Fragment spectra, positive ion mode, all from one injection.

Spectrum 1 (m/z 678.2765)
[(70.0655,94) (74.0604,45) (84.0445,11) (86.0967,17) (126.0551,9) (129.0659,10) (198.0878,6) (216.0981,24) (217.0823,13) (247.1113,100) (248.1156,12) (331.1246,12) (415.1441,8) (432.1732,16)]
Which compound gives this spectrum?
C26H44N7O12S+; most likely C26H43N7O12S as [M+H]+. No structure assigned. Estimated probability 0.96. Retention time: 1.5 min.
Assigned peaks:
- 432.1732 = C16H26N5O9+
- 217.0823 = C8H13N2O5+
- 216.0981 = C8H14N3O4+
- 198.0878 = C8H12N3O3+
- 129.0659 = C5H9N2O2+
- 126.0551 = C6H8NO2+
- 86.0967 = C5H12N+
- 84.0445 = C4H6NO+
- 74.0604 = C3H8NO+
- 70.0655 = C4H8N+

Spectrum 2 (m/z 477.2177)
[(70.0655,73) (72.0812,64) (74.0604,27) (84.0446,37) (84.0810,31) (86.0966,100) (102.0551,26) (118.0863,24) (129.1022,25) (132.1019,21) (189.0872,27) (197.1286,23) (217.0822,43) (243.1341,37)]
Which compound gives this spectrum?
C19H33N4O10+; most likely C19H32N4O10 as [M+H]+. No structure assigned. Likely class: Polypeptides. Estimated probability 0.95. Retention time: 1.6 min.
Assigned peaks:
- 243.1341 = C11H19N2O4+
- 217.0822 = C8H13N2O5+
- 197.1286 = C10H17N2O2+
- 189.0872 = C7H13N2O4+
- 132.1019 = C6H14NO2+
- 129.1022 = C6H13N2O+
- 118.0863 = C5H12NO2+
- 102.0551 = C4H8NO2+
- 86.0966 = C5H12N+
- 84.0810 = C5H10N+
- 84.0446 = C4H6NO+
- 74.0604 = C3H8NO+
- 72.0812 = C4H10N+
- 70.0655 = C4H8N+

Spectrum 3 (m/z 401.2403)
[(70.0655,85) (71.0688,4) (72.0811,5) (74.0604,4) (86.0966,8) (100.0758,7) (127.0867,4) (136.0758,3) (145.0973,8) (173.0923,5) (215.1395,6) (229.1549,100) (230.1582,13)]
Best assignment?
C18H33N4O6+; most likely C18H32N4O6 as [M+H]+. No structure assigned. Estimated probability 0.96. Retention time: 1.7 min.
Assigned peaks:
- 229.1549 = C11H21N2O3+ loss of C7H12N2O3
- 215.1395 = C10H19N2O3+ loss of C8H14N2O3
- 173.0923 = C7H13N2O3+
- 145.0973 = C6H13N2O2+
- 100.0758 = C5H10NO+
- 86.0966 = C5H12N+
- 72.0811 = C4H10N+
- 70.0655 = C4H8N+

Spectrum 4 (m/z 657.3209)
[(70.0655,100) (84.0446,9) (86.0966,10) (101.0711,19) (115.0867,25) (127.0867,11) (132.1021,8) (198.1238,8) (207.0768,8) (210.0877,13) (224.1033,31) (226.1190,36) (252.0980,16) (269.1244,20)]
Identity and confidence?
C27H45N8O11+; most likely C27H44N8O11 as [M+H]+. No structure assigned. Likely class: Polypeptides. Estimated probability 0.94. Retention time: 1.8 min.
Assigned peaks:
- 252.0980 = C11H14N3O4+
- 226.1190 = C10H16N3O3+
- 224.1033 = C10H14N3O3+
- 210.0877 = C9H12N3O3+
- 207.0768 = C10H11N2O3+
- 198.1238 = C9H16N3O2+
- 132.1021 = C6H14NO2+
- 127.0867 = C6H11N2O+
- 115.0867 = C5H11N2O+
- 101.0711 = C4H9N2O+
- 86.0966 = C5H12N+
- 84.0446 = C4H6NO+
- 70.0655 = C4H8N+

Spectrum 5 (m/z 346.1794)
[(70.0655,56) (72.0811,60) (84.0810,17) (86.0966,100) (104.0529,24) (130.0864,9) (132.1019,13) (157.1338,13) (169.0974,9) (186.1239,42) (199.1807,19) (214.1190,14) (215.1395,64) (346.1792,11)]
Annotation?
C15H28N3O4S+; most likely C15H27N3O4S as [M+H]+. No structure assigned. Estimated probability 0.97. Retention time: 1.8 min.
Assigned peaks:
- 346.1792 = C15H28N3O4S+ (precursor)
- 215.1395 = C10H19N2O3+ loss of C5H9NOS
- 214.1190 = C9H16N3O3+ loss of C6H12OS
- 199.1807 = C11H23N2O+ loss of C4H5NO3S
- 186.1239 = C8H16N3O2+ loss of C7H12O2S
- 169.0974 = C8H13N2O2+ loss of C7H15NO2S
- 157.1338 = C8H17N2O+ loss of C7H11NO3S
- 132.1019 = C6H14NO2+
- 130.0864 = C6H12NO2+
- 104.0529 = C4H10NS+
- 86.0966 = C5H12N+
- 84.0810 = C5H10N+
- 72.0811 = C4H10N+
- 70.0655 = C4H8N+
Candidates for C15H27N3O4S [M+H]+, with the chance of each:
- Met-Pro-Val, CSCCC(N)C(=O)N1CCCC1C(=O)NC(C(=O)O)C(C)C 32%
- not listed 68%

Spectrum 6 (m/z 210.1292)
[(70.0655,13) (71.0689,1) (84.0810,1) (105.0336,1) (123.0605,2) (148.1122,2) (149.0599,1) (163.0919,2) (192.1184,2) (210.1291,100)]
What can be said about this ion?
C12H17FNO+; most likely C12H16FNO as [M+H]+. No structure assigned. Estimated probability 0.92. Retention time: 1.8 min.
Assigned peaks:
- 210.1291 = C12H17FNO+ (precursor)
- 192.1184 = C12H15FN+ loss of H2O
- 163.0919 = C11H12F+ loss of CH5NO
- 148.1122 = C10H14N+ loss of C2H3FO
- 123.0605 = C8H8F+ loss of C4H9NO
- 105.0336 = C7H5O+ loss of C5H12FN
- 84.0810 = C5H10N+ loss of C7H7FO
- 70.0655 = C4H8N+ loss of C8H9FO
Candidates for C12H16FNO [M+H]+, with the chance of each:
- [(3S,4R)-4-(4-fluorophenyl)piperidin-3-yl]methanol, OCC1CNCCC1c1ccc(F)cc1 18%
- not listed 82%

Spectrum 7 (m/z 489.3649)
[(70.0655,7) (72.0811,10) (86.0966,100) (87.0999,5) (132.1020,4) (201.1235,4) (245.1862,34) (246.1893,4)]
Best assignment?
Ion formula C24H49N4O6+; adduct and structure open. Likely class: Carboxylic acids and derivatives. Estimated probability 0.98. Retention time: 1.8 min.
Assigned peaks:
- 245.1862 = C12H25N2O3+
- 86.0966 = C5H12N+
- 72.0811 = C4H10N+
- 70.0655 = C4H8N+
Candidates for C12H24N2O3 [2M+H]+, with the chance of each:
- H-Leu-Ile-OH, CCC(C)C(NC(=O)C(N)CC(C)C)C(=O)O 27%
- Leucylleucine, CC(C)CC(N)C(=O)NC(CC(C)C)C(=O)O 13%
- Isoleucylisoleucine, CCC(C)C(N)C(=O)NC(C(=O)O)C(C)CC 11%
- H-Ile-Leu-OH, CCC(C)C(N)C(=O)NC(CC(C)C)C(=O)O 9%
- not listed 40%

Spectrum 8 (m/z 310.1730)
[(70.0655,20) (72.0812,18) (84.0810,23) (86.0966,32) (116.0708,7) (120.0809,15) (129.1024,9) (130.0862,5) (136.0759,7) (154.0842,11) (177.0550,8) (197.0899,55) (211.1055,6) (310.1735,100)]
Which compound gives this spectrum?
C13H25N3NaO4+; most likely C13H25N3O4 as [M+Na]+. No structure assigned. Estimated probability 0.91. Retention time: 1.9 min.
Assigned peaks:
- 310.1735 = C13H25N3NaO4+ (precursor)
- 211.1055 = C8H16N2NaO3+ loss of C5H9NO
- 197.0899 = C7H14N2NaO3+ loss of C6H11NO
- 154.0842 = C6H13NNaO2+ loss of C7H12N2O2
- 136.0759 = C8H10NO+ loss of C5H15N2NaO3
- 130.0862 = C6H12NO2+ loss of C7H13N2NaO2
- 129.1024 = C6H13N2O+ loss of C7H12NNaO3
- 116.0708 = C5H10NO2+ loss of C8H15N2NaO2
- 86.0966 = C5H12N+
- 84.0810 = C5H10N+
- 72.0812 = C4H10N+
- 70.0655 = C4H8N+

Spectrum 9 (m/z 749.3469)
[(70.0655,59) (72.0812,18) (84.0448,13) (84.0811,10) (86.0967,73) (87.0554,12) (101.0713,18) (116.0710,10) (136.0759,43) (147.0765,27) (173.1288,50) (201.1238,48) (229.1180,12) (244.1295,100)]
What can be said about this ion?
Formula C32H52N4O16 ([M+H]+), rings plus double bonds: 9. No structure assigned. Retention time: 1.9 min.
Assigned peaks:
- 244.1295 = C10H18N3O4+
- 229.1180 = C10H17N2O4+
- 201.1238 = C9H17N2O3+
- 173.1288 = C8H17N2O2+
- 147.0765 = C5H11N2O3+
- 136.0759 = C8H10NO+
- 116.0710 = C5H10NO2+
- 101.0713 = C4H9N2O+
- 87.0554 = C3H7N2O+
- 86.0967 = C5H12N+
- 84.0811 = C5H10N+
- 84.0448 = C4H6NO+
- 72.0812 = C4H10N+
- 70.0655 = C4H8N+

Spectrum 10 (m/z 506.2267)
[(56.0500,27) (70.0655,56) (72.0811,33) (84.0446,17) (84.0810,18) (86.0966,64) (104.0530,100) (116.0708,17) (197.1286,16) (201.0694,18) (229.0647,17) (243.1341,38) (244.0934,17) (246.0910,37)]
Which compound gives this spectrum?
C20H36N5O8S+; most likely C20H35N5O8S as [M+H]+. No structure assigned. Estimated probability 0.96. Retention time: 1.9 min.
Assigned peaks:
- 244.0934 = C9H14N3O5+
- 243.1341 = C11H19N2O4+
- 197.1286 = C10H17N2O2+
- 116.0708 = C5H10NO2+
- 104.0530 = C4H10NS+
- 86.0966 = C5H12N+
- 84.0810 = C5H10N+
- 84.0446 = C4H6NO+
- 72.0811 = C4H10N+
- 70.0655 = C4H8N+
- 56.0500 = C3H6N+
Candidates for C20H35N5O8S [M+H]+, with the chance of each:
- CCC(C)C(NC(=O)C(CCC(=O)O)NC(=O)C(CC(N)=O)NC(=O)C(N)CCSC)C(=O)O (in silico) 9%
- CSCCC(N)C(=O)NC(CC(N)=O)C(=O)NC(CCC(=O)O)C(=O)NC(CC(C)C)C(=O)O (in silico) 6%
- not listed 85%

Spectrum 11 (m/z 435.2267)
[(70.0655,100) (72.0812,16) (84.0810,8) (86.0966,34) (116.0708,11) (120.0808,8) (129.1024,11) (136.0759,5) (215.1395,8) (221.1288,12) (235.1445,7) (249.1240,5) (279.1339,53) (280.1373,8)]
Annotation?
C21H31N4O6+; most likely C21H30N4O6 as [M+H]+. No structure assigned. Estimated probability 0.95. Retention time: 1.9 min.
Assigned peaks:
- 279.1339 = C14H19N2O4+ loss of C7H12N2O2
- 249.1240 = C13H17N2O3+ loss of C8H14N2O3
- 235.1445 = C13H19N2O2+
- 221.1288 = C12H17N2O2+
- 215.1395 = C10H19N2O3+
- 136.0759 = C8H10NO+
- 129.1024 = C6H13N2O+
- 116.0708 = C5H10NO2+
- 86.0966 = C5H12N+
- 84.0810 = C5H10N+
- 72.0812 = C4H10N+
- 70.0655 = C4H8N+

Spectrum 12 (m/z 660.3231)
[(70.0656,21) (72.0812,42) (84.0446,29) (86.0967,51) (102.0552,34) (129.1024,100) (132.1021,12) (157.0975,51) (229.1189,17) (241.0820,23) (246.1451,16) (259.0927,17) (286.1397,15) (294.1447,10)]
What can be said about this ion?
C27H46N7O12+; most likely C27H45N7O12 as [M+H]+. No structure assigned. Estimated probability 0.99. Retention time: 2.0 min.
Assigned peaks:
- 294.1447 = C14H20N3O4+
- 286.1397 = C12H20N3O5+
- 259.0927 = C10H15N2O6+
- 246.1451 = C10H20N3O4+
- 241.0820 = C10H13N2O5+
- 157.0975 = C7H13N2O2+
- 132.1021 = C6H14NO2+
- 129.1024 = C6H13N2O+
- 102.0552 = C4H8NO2+
- 86.0967 = C5H12N+
- 84.0446 = C4H6NO+
- 72.0812 = C4H10N+
- 70.0656 = C4H8N+

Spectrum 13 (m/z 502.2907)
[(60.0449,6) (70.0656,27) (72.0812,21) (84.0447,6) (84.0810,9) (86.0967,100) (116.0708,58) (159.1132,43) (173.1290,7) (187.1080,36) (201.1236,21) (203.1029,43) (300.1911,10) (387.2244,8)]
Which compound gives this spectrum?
C22H40N5O8+; most likely C22H39N5O8 as [M+H]+. No structure assigned. Estimated probability 0.99. Retention time: 2.0 min.
Assigned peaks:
- 387.2244 = C17H31N4O6+ loss of C5H9NO2
- 300.1911 = C14H26N3O4+
- 203.1029 = C8H15N2O4+
- 201.1236 = C9H17N2O3+
- 187.1080 = C8H15N2O3+
- 173.1290 = C8H17N2O2+
- 159.1132 = C7H15N2O2+
- 116.0708 = C5H10NO2+
- 86.0967 = C5H12N+
- 84.0810 = C5H10N+
- 84.0447 = C4H6NO+
- 72.0812 = C4H10N+
- 70.0656 = C4H8N+
- 60.0449 = C2H6NO+

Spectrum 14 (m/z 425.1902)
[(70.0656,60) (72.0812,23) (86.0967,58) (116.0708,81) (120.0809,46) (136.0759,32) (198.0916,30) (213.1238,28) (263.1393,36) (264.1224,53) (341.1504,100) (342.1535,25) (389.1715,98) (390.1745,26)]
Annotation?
C20H29N2O8+; most likely C20H28N2O8 as [M+H]+. No structure assigned. Likely class: Carboxylic acids and derivatives. Estimated probability 0.93. Retention time: 2.0 min.
Assigned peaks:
- 389.1715 = C20H25N2O6+ loss of 2 H2O
- 341.1504 = C19H21N2O4+ loss of CH8O4
- 264.1224 = C14H18NO4+ loss of C6H11NO4
- 263.1393 = C14H19N2O3+ loss of C6H10O5
- 213.1238 = C10H17N2O3+
- 198.0916 = C13H12NO+
- 136.0759 = C8H10NO+
- 116.0708 = C5H10NO2+
- 86.0967 = C5H12N+
- 72.0812 = C4H10N+
- 70.0656 = C4H8N+
Candidates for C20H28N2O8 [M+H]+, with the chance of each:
- O=C(CNC(Cc1ccccc1)C(=O)N1CCCC1C(=O)O)C(O)C(O)C(O)CO (in silico) 13%
- O=C(O)C1CCCN1C(=O)C(Cc1ccccc1)NCC1(O)OC(CO)C(O)C1O (in silico) 4%
- not listed 83%

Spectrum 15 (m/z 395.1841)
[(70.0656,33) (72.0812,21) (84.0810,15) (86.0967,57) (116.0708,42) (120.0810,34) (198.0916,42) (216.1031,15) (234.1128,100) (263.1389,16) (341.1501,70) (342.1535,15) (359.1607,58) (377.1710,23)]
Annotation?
C19H27N2O7+; most likely C19H26N2O7 as [M+H]+. No structure assigned. Likely class: Carboxylic acids and derivatives. Estimated probability 0.92. Retention time: 2.0 min.
Assigned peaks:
- 377.1710 = C19H25N2O6+ loss of H2O
- 359.1607 = C19H23N2O5+ loss of 2 H2O
- 341.1501 = C19H21N2O4+ loss of 3 H2O
- 263.1389 = C14H19N2O3+ loss of C5H8O4
- 234.1128 = C13H16NO3+ loss of C6H11NO4
- 216.1031 = C13H14NO2+ loss of C6H13NO5
- 198.0916 = C13H12NO+ loss of C6H15NO6
- 116.0708 = C5H10NO2+
- 86.0967 = C5H12N+
- 84.0810 = C5H10N+
- 72.0812 = C4H10N+
- 70.0656 = C4H8N+

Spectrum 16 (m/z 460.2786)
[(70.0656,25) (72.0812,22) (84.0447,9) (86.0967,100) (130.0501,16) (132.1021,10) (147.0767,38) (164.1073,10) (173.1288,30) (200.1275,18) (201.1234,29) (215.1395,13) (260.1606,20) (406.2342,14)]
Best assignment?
C20H38N5O7+; most likely C20H37N5O7 as [M+H]+. No structure assigned. Estimated probability 0.97. Retention time: 2.0 min.
Assigned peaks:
- 260.1606 = C11H22N3O4+
- 215.1395 = C10H19N2O3+
- 201.1234 = C9H17N2O3+
- 200.1275 = C10H18NO3+
- 173.1288 = C8H17N2O2+
- 164.1073 = C10H14NO+
- 147.0767 = C5H11N2O3+
- 132.1021 = C6H14NO2+
- 130.0501 = C5H8NO3+
- 86.0967 = C5H12N+
- 84.0447 = C4H6NO+
- 72.0812 = C4H10N+
- 70.0656 = C4H8N+

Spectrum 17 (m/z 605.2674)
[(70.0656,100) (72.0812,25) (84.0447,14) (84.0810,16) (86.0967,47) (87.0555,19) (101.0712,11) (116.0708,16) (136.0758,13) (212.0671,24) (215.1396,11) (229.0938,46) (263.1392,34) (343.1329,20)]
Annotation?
C26H37N8O9+; most likely C26H36N8O9 as [M+H]+. No structure assigned. Likely class: Polypeptides. Estimated probability 0.91. Retention time: 2.1 min.
Assigned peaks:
- 263.1392 = C14H19N2O3+
- 215.1396 = C10H19N2O3+
- 136.0758 = C8H10NO+
- 116.0708 = C5H10NO2+
- 101.0712 = C4H9N2O+
- 87.0555 = C3H7N2O+
- 86.0967 = C5H12N+
- 84.0810 = C5H10N+
- 84.0447 = C4H6NO+
- 72.0812 = C4H10N+
- 70.0656 = C4H8N+
Candidates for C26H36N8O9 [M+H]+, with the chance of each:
- NC(=O)CC(N)C(=O)NC(CC(N)=O)C(=O)NC(CC(N)=O)C(=O)N1CCCC1C(=O)NC(Cc1ccccc1)C(=O)O (in silico) 22%
- not listed 78%

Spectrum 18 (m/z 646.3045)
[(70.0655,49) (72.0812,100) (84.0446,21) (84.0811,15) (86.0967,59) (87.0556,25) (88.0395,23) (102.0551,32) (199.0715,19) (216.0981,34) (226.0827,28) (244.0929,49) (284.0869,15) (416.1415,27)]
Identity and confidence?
C26H44N7O12+; most likely C26H43N7O12 as [M+H]+. No structure assigned. Estimated probability 0.97. Retention time: 2.1 min.
Assigned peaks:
- 416.1415 = C15H22N5O9+
- 244.0929 = C9H14N3O5+
- 216.0981 = C8H14N3O4+
- 199.0715 = C8H11N2O4+
- 102.0551 = C4H8NO2+
- 88.0395 = C3H6NO2+
- 87.0556 = C3H7N2O+
- 86.0967 = C5H12N+
- 84.0811 = C5H10N+
- 84.0446 = C4H6NO+
- 72.0812 = C4H10N+
- 70.0655 = C4H8N+

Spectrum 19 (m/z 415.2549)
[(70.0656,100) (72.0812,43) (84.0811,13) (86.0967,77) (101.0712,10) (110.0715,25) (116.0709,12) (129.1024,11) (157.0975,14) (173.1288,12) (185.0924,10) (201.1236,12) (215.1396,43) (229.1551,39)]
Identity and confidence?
C19H35N4O6+; most likely C19H34N4O6 as [M+H]+. No structure assigned. Estimated probability 0.92. Retention time: 2.1 min.
Assigned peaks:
- 229.1551 = C11H21N2O3+ loss of C8H14N2O3
- 215.1396 = C10H19N2O3+
- 201.1236 = C9H17N2O3+
- 185.0924 = C8H13N2O3+
- 173.1288 = C8H17N2O2+
- 157.0975 = C7H13N2O2+
- 129.1024 = C6H13N2O+
- 116.0709 = C5H10NO2+
- 110.0715 = C5H8N3+
- 101.0712 = C4H9N2O+
- 86.0967 = C5H12N+
- 84.0811 = C5H10N+
- 72.0812 = C4H10N+
- 70.0656 = C4H8N+
Candidates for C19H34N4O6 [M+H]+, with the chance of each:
- CCC(C)C(NC(=O)C1CCCN1C(=O)C(NC(=O)C(N)CO)C(C)C)C(=O)O 11%
- not listed 89%

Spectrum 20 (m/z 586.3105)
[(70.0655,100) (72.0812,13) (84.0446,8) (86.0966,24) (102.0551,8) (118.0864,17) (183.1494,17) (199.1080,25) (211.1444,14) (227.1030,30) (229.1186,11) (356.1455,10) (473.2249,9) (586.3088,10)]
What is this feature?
C26H44N5O10+; most likely C26H43N5O10 as [M+H]+. No structure assigned. Likely class: Polypeptides. Estimated probability 0.99. Retention time: 2.1 min.
Assigned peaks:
- 586.3088 = C26H44N5O10+ (precursor)
- 473.2249 = C20H33N4O9+ loss of C6H11NO
- 356.1455 = C15H22N3O7+
- 229.1186 = C10H17N2O4+
- 227.1030 = C10H15N2O4+
- 211.1444 = C11H19N2O2+
- 199.1080 = C9H15N2O3+
- 183.1494 = C10H19N2O+
- 118.0864 = C5H12NO2+
- 102.0551 = C4H8NO2+
- 86.0966 = C5H12N+
- 84.0446 = C4H6NO+
- 72.0812 = C4H10N+
- 70.0655 = C4H8N+
Candidates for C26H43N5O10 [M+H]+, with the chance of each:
- CC(C)CC(N)C(=O)N1CCCC1C(=O)NC(CCC(=O)O)C(=O)NC(CCC(=O)O)C(=O)NC(C(=O)O)C(C)C 7%
- CCC(C)C(N)C(=O)N1CCCC1C(=O)NC(CCC(=O)O)C(=O)NC(CCC(=O)O)C(=O)NC(C(=O)O)C(C)C (in silico) 3%
- not listed 90%

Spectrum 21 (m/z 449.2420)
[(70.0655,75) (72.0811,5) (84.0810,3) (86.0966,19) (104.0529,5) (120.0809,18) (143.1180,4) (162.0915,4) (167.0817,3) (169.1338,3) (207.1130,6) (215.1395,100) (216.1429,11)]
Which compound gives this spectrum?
C22H33N4O6+; most likely C22H32N4O6 as [M+H]+. No structure assigned. Likely class: Polypeptides. Estimated probability 1.00. Retention time: 2.1 min.
Assigned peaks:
- 215.1395 = C10H19N2O3+
- 207.1130 = C11H15N2O2+
- 162.0915 = C10H12NO+
- 86.0966 = C5H12N+
- 72.0811 = C4H10N+
- 70.0655 = C4H8N+
Candidates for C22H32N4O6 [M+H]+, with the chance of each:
- CC(C)C(NC(=O)C1CCCN1C(=O)C(CO)NC(=O)C(N)Cc1ccccc1)C(=O)O (in silico) 17%
- CC(C)C(NC(=O)C1CCCN1C(=O)C(Cc1ccccc1)NC(=O)C(N)CO)C(=O)O (in silico) 3%
- not listed 80%

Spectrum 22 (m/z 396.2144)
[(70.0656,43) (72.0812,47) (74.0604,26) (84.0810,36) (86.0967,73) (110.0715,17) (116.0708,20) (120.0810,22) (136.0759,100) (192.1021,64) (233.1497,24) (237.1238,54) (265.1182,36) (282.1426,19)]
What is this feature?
C19H30N3O6+; most likely C19H29N3O6 as [M+H]+. No structure assigned. Estimated probability 1.00. Retention time: 2.2 min.
Assigned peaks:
- 265.1182 = C13H17N2O4+ loss of C6H13NO2
- 237.1238 = C12H17N2O3+ loss of C7H13NO3
- 233.1497 = C10H21N2O4+ loss of C9H9NO2
- 192.1021 = C11H14NO2+
- 136.0759 = C8H10NO+
- 116.0708 = C5H10NO2+
- 110.0715 = C5H8N3+
- 86.0967 = C5H12N+
- 84.0810 = C5H10N+
- 74.0604 = C3H8NO+
- 72.0812 = C4H10N+
- 70.0656 = C4H8N+

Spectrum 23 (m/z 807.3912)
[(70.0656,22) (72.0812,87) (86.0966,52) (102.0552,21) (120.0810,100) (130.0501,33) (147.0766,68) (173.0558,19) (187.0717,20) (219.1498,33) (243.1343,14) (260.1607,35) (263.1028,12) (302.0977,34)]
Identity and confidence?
C36H55N8O13+; most likely C36H54N8O13 as [M+H]+. No structure assigned. Estimated probability 0.94. Retention time: 2.3 min.
Assigned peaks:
- 263.1028 = C13H15N2O4+
- 260.1607 = C11H22N3O4+
- 219.1498 = C13H19N2O+
- 187.0717 = C7H11N2O4+
- 173.0558 = C6H9N2O4+
- 147.0766 = C5H11N2O3+
- 130.0501 = C5H8NO3+
- 102.0552 = C4H8NO2+
- 86.0966 = C5H12N+
- 72.0812 = C4H10N+
- 70.0656 = C4H8N+

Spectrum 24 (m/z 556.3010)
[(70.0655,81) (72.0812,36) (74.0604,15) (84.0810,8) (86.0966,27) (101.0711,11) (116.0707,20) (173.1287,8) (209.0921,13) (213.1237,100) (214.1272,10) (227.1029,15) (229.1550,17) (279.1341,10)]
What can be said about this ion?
C25H42N5O9+; most likely C25H41N5O9 as [M+H]+. No structure assigned. Likely class: Polypeptides. Estimated probability 0.96. Retention time: 2.3 min.
Assigned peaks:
- 279.1341 = C14H19N2O4+
- 229.1550 = C11H21N2O3+
- 227.1029 = C10H15N2O4+
- 213.1237 = C10H17N2O3+
- 209.0921 = C10H13N2O3+
- 173.1287 = C8H17N2O2+
- 116.0707 = C5H10NO2+
- 101.0711 = C4H9N2O+
- 86.0966 = C5H12N+
- 84.0810 = C5H10N+
- 74.0604 = C3H8NO+
- 72.0812 = C4H10N+
- 70.0655 = C4H8N+
Candidates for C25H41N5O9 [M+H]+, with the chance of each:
- CC(=O)NC(C(=O)NC(C(=O)NC(C(=O)N1CCCC1C(=O)N1CCCC1C(=O)O)C(C)C)C(C)O)C(C)O (in silico) 20%
- not listed 80%

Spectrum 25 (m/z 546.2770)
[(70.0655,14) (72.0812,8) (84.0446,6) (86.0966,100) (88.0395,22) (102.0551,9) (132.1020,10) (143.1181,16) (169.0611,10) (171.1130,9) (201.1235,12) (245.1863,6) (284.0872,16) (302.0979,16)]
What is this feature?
C23H40N5O10+; most likely C23H39N5O10 as [M+H]+. No structure assigned. Estimated probability 0.99. Retention time: 2.3 min.
Assigned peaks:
- 302.0979 = C11H16N3O7+
- 284.0872 = C11H14N3O6+
- 245.1863 = C12H25N2O3+
- 201.1235 = C9H17N2O3+
- 171.1130 = C8H15N2O2+
- 169.0611 = C7H9N2O3+
- 143.1181 = C7H15N2O+
- 132.1020 = C6H14NO2+
- 102.0551 = C4H8NO2+
- 88.0395 = C3H6NO2+
- 86.0966 = C5H12N+
- 84.0446 = C4H6NO+
- 72.0812 = C4H10N+
- 70.0655 = C4H8N+

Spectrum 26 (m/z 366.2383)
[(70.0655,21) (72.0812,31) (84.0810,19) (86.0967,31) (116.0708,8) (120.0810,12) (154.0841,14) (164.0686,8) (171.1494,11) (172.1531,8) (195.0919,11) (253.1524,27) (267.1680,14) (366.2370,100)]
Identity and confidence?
C17H33N3NaO4+; most likely C17H33N3O4 as [M+Na]+. No structure assigned. Estimated probability 0.91. Retention time: 2.3 min.
Assigned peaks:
- 366.2370 = C17H33N3NaO4+ (precursor)
- 267.1680 = C12H24N2NaO3+ loss of C5H9NO
- 253.1524 = C11H22N2NaO3+ loss of C6H11NO
- 171.1494 = C9H19N2O+ loss of C8H14NNaO3
- 164.0686 = C7H11NNaO2+
- 154.0841 = C6H13NNaO2+
- 116.0708 = C5H10NO2+
- 86.0967 = C5H12N+
- 84.0810 = C5H10N+
- 72.0812 = C4H10N+
- 70.0655 = C4H8N+

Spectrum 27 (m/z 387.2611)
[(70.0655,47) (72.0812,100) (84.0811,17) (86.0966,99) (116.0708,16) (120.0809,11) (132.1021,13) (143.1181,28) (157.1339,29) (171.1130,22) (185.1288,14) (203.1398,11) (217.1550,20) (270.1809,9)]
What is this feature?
C18H35N4O5+; most likely C18H34N4O5 as [M+H]+. No structure assigned. Likely class: Polypeptides. Estimated probability 0.97. Retention time: 2.4 min.
Assigned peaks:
- 270.1809 = C13H24N3O3+ loss of C5H11NO2
- 217.1550 = C10H21N2O3+ loss of C8H14N2O2
- 203.1398 = C9H19N2O3+ loss of C9H16N2O2
- 185.1288 = C9H17N2O2+
- 171.1130 = C8H15N2O2+
- 157.1339 = C8H17N2O+
- 143.1181 = C7H15N2O+
- 132.1021 = C6H14NO2+
- 116.0708 = C5H10NO2+
- 86.0966 = C5H12N+
- 84.0811 = C5H10N+
- 72.0812 = C4H10N+
- 70.0655 = C4H8N+

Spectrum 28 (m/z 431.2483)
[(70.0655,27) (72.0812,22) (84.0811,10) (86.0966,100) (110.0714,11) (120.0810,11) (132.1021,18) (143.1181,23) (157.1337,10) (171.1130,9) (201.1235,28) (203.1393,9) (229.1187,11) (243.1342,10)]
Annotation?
C19H35N4O7+; most likely C19H34N4O7 as [M+H]+. No structure assigned. Estimated probability 0.90. Retention time: 2.4 min.
Assigned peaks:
- 243.1342 = C11H19N2O4+ loss of C8H16N2O3
- 229.1187 = C10H17N2O4+
- 203.1393 = C9H19N2O3+
- 201.1235 = C9H17N2O3+
- 171.1130 = C8H15N2O2+
- 157.1337 = C8H17N2O+
- 143.1181 = C7H15N2O+
- 132.1021 = C6H14NO2+
- 110.0714 = C5H8N3+
- 86.0966 = C5H12N+
- 84.0811 = C5H10N+
- 72.0812 = C4H10N+
- 70.0655 = C4H8N+

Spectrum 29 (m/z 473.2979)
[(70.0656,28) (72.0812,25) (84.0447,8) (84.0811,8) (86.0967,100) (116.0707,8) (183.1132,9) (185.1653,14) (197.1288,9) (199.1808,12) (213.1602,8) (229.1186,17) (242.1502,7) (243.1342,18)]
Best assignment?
C22H41N4O7+; most likely C22H40N4O7 as [M+H]+. No structure assigned. Estimated probability 0.98. Retention time: 2.4 min.
Assigned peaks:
- 243.1342 = C11H19N2O4+
- 242.1502 = C11H20N3O3+
- 229.1186 = C10H17N2O4+
- 213.1602 = C11H21N2O2+
- 199.1808 = C11H23N2O+
- 197.1288 = C10H17N2O2+
- 185.1653 = C10H21N2O+
- 183.1132 = C9H15N2O2+
- 116.0707 = C5H10NO2+
- 86.0967 = C5H12N+
- 84.0811 = C5H10N+
- 84.0447 = C4H6NO+
- 72.0812 = C4H10N+
- 70.0656 = C4H8N+

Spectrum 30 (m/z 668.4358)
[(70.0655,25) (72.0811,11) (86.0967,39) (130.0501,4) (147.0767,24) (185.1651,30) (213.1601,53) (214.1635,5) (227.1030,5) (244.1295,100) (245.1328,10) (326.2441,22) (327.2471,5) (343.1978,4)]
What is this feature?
C32H58N7O8+; most likely C32H57N7O8 as [M+H]+. No structure assigned. Estimated probability 0.93. Retention time: 2.5 min.
Assigned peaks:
- 343.1978 = C15H27N4O5+
- 326.2441 = C17H32N3O3+
- 244.1295 = C10H18N3O4+
- 227.1030 = C10H15N2O4+
- 213.1601 = C11H21N2O2+
- 185.1651 = C10H21N2O+
- 147.0767 = C5H11N2O3+
- 130.0501 = C5H8NO3+
- 86.0967 = C5H12N+
- 72.0811 = C4H10N+
- 70.0655 = C4H8N+

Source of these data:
Sample origin: Mus musculus
Acquired on: Q Exactive
Strain: C57BL/6N
Method: C18 UHPLC, Q Exactive, positive mode
Material: feces
Study: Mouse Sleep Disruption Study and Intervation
